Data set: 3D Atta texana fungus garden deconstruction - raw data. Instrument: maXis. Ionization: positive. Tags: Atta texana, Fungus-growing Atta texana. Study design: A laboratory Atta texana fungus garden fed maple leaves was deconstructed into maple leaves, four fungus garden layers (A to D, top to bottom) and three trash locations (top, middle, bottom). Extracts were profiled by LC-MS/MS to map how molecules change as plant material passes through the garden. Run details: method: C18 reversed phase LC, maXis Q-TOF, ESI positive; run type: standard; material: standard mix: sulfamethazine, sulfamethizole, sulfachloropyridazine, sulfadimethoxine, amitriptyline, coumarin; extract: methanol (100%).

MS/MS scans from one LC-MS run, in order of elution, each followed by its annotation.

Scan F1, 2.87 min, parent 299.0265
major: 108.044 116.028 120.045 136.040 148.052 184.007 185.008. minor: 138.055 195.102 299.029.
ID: Likely formula C10H10N4O3S2 ([M+H]+, ion C10H11N4O3S2+). Class: Benzene and substituted derivatives.
Annotated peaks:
- 108.044 C6H6NO+
- 116.028 C3H6N3S+
- 120.045 C7H6NO+
- 136.040 C7H6NO2+
- 138.055 C7H8NO2+
- 184.007 C7H6NO3S+
- 299.029 C10H11N4O3S2+ precursor
Structure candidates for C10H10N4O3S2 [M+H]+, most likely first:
- 22% Cc1nnc(NS(=O)(=O)c2ccc(NC=O)cc2)s1 (in silico)
- 78% other

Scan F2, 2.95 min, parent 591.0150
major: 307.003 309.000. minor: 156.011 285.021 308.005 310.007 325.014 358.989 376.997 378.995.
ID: Ion formula C20H18Cl2N8NaO4S2+; adduct and structure open. Class: Benzene and substituted derivatives.

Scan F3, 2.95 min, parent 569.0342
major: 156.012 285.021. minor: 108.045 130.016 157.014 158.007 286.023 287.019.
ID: Ion formula C20H19Cl2N8O4S2+; adduct and structure open. Class: Benzene and substituted derivatives.
Annotated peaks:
- 108.045 C6H6NO+
- 156.012 C6H6NO2S+
Structure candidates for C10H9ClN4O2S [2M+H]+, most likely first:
- 30% Sulfachloropyridazine, Nc1ccc(S(=O)(=O)Nc2ccc(Cl)nn2)cc1
- 12% Sulfaclozine, Nc1ccc(S(=O)(=O)Nc2cncc(Cl)n2)cc1
- 58% other

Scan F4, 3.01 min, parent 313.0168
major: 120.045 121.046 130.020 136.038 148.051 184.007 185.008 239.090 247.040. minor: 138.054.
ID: Likely formula C11H9ClN4O3S ([M+H]+, ion C11H10ClN4O3S+). Class: Benzene and substituted derivatives.
Annotated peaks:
- 120.045 C7H6NO+
- 136.038 C7H6NO2+
- 138.054 C5H6N4O+•
- 148.051 C7H6N3O+
- 184.007 C7H6NO3S+
- 247.040 C11H9N3O2S+•
Structure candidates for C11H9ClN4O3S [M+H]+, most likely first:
- 23% N-[4-[(6-chloropyridazin-3-yl)sulfamoyl]phenyl]formamide, O=CNc1ccc(S(=O)(=O)Nc2ccc(Cl)nn2)cc1 (in silico)
- 77% other

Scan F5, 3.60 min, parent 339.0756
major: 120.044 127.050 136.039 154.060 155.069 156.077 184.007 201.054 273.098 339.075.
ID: Likely formula C13H14N4O5S ([M+H]+, ion C13H15N4O5S+). Class: Benzene and substituted derivatives.
Annotated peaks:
- 120.044 C7H6NO+
- 127.050 C5H7N2O2+
- 136.039 C7H6NO2+
- 154.060 C6H8N3O2+
- 155.069 C6H9N3O2+•
- 156.077 C6H10N3O2+
- 184.007 C7H6NO3S+
- 273.098 C13H13N4O3+ (H2O2S lost)
- 339.075 C13H15N4O5S+ precursor
Structure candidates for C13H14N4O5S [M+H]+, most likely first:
- 49% COc1cc(NS(=O)(=O)c2ccc(NC=O)cc2)nc(OC)n1
- 6% COc1cc(OC)nc(NS(=O)(=O)c2ccc(NC=O)cc2)n1 (in silico)
- 45% other

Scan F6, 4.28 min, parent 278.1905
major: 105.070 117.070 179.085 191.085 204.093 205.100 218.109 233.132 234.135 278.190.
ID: Ion formula C20H24N+; adduct and structure open. Class: Dibenzocycloheptenes.
Annotated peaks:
- 105.070 C8H9+
- 117.070 C9H9+
- 179.085 C14H11+ (C6H13N lost)
- 191.085 C15H11+ (C5H13N lost)
- 204.093 C16H12+•
- 205.100 C16H13+ (C4H11N lost)
- 218.109 C17H14+•
- 233.132 C18H17+ (C2H7N lost)
- 278.190 C20H24N+ precursor

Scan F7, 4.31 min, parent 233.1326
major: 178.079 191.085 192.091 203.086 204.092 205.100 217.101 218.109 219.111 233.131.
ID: Ion formula C18H17+; adduct and structure open. Class: Dibenzocycloheptenes.
Annotated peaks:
- 191.085 C15H11+ (C3H6 lost)
- 203.086 C16H11+ (C2H6 lost)
- 204.092 C16H12+•
- 205.100 C16H13+ (C2H4 lost)
- 217.101 C17H13+ (CH4 lost)
- 218.109 C17H14+•
- 233.131 C18H17+ precursor

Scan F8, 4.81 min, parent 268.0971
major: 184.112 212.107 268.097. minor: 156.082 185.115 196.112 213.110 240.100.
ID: Ion formula C16H14NO3+; adduct and structure open. Class: Coumarins and derivatives.
Annotated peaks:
- 184.112 C13H14N+ (C3O3 lost)
- 196.112 C14H14N+ (C2O3 lost)
- 212.107 C14H14NO+ (C2O2 lost)
- 268.097 C16H14NO3+ precursor
Structure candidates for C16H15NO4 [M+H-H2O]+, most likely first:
- 30% Coumarin 343, O=C(O)c1cc2cc3c4c(c2oc1=O)CCCN4CCC3
- 70% other

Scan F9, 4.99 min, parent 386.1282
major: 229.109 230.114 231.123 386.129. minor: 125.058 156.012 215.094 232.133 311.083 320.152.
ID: Likely formula C18H19N5O3S ([M+H]+, ion C18H20N5O3S+). Class: Benzene and substituted derivatives.
Annotated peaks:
- 156.012 C6H6NO2S+
- 229.109 C12H13N4O+
- 231.123 C12H15N4O+
- 232.133 C14H18NO2+
- 386.129 C18H20N5O3S+ precursor
Structure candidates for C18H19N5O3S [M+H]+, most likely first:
- 11% Nc1ccc(S(=O)(=O)Nc2nc3ccccc3nc2N2CCOCC2)cc1
- 89% other

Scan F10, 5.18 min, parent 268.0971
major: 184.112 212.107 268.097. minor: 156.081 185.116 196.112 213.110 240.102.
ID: Ion formula C16H14NO3+; adduct and structure open. Class: Coumarins and derivatives.
Annotated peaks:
- 184.112 C13H14N+ (C3O3 lost)
- 196.112 C14H14N+ (C2O3 lost)
- 212.107 C14H14NO+ (C2O2 lost)
- 240.102 C15H14NO2+ (CO lost)
- 268.097 C16H14NO3+ precursor
Structure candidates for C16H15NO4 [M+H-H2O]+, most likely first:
- 30% Coumarin 343, O=C(O)c1cc2cc3c4c(c2oc1=O)CCCN4CCC3
- 70% other

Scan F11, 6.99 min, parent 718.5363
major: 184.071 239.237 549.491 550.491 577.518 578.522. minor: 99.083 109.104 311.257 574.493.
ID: Ion formula C39H77NO8P+; adduct and structure open.
Annotated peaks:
- 239.237 C16H31O+
- 311.257 C19H35O3+
- 549.491 C38H63NO+•
- 574.493 C33H69NO4P+
- 577.518 C37H69O4+

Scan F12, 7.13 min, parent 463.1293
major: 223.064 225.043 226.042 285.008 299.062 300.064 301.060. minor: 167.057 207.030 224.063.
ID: Ion formula C23H22F3N2O3S+; adduct and structure open.
Annotated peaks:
- 207.030 C5H10F3O3S+
- 285.008 C12H6F3NO2S+•

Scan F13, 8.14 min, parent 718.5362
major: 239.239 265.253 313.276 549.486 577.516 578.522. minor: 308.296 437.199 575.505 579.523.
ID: Ion formula C39H77NO8P+; adduct and structure open. Class: Glycerophospholipids.
Annotated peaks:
- 265.253 C18H33O+
- 308.296 C20H38NO+
- 313.276 C22H35N+•
- 549.486 C35H65O4+
- 575.505 C37H67O4+
- 577.516 C37H69O4+

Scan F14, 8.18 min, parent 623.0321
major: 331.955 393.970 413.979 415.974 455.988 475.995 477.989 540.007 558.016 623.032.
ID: No annotation.

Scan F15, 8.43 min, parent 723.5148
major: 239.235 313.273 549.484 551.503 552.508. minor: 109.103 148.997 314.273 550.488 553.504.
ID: Likely formula C38H75O10P ([M+H]+, ion C38H76O10P+). Class: Glycerophospholipids.
Annotated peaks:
- 313.273 C19H37O3+
- 549.484 C35H65O4+
- 551.503 C35H67O4+

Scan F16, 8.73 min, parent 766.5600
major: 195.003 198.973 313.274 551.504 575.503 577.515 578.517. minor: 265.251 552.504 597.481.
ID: Fragments are those of a phosphatidylglycerol (or its isomer BMP). Mass fits PG 34:1, C40H77O10P, as [M+NH4]+.
Annotated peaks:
- 313.274 C19H37O3+
- 551.504 C35H67O4+
- 575.503 C37H67O4+

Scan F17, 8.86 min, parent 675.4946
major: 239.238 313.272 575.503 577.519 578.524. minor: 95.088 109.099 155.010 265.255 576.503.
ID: Likely formula C37H71O8P ([M+H]+, ion C37H72O8P+). Class: Glycerophospholipids.
Annotated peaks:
- 155.010 C3H8O5P+
- 313.272 C19H37O3+
- 575.503 C37H67O4+ (H5O4P lost)
- 577.519 C37H69O4+ (H3PO4 lost)

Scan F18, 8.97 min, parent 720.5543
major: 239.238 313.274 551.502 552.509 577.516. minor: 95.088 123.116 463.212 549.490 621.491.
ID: Likely formula C39H75O8P ([M+NH4]+, ion C39H79NO8P+). Class: Glycerophospholipids.
Annotated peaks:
- 123.116 C9H15+
- 239.238 C16H31O+
- 313.274 C19H37O3+
- 551.502 C35H67O4+
- 577.516 C37H69O4+
Structure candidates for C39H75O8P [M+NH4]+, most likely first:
- 6% 1-palmitoyl-2-oleoyl-glycero-3-phosphoethanol, CCCCCCCCC=CCCCCCCCC(=O)OC(COC(=O)CCCCCCCCCCCCCCC)COP(=O)(O)OCC
- 94% other

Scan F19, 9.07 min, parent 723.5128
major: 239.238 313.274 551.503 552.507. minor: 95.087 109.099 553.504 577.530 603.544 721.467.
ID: No confident match or formula.

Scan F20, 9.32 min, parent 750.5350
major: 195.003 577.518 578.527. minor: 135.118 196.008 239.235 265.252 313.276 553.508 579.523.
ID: No annotation.

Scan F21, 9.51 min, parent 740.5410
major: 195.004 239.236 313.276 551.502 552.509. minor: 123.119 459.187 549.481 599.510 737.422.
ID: [M+NH4]+ of PG 32:0, C38H75O10P (rule-based lipid annotation).
Annotated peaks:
- 195.004 C5H8O6P+
- 239.236 C16H31O+
- 313.276 C22H35N+•
- 551.502 C35H67O4+

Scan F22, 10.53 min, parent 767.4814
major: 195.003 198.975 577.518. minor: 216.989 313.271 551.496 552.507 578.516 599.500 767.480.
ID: Likely formula C40H73O10P ([M+Na]+, ion C40H73NaO10P+). Class: Glycerophospholipids.
Annotated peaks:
- 195.003 C3H9NaO6P+
- 767.480 C40H73NaO10P+ precursor

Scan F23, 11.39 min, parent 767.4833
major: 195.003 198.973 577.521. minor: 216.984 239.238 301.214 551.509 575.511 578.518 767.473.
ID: Likely formula C40H73O10P ([M+Na]+, ion C40H73NaO10P+). Class: Glycerophospholipids.
Annotated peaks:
- 195.003 C3H9NaO6P+
- 577.521 C37H69O4+
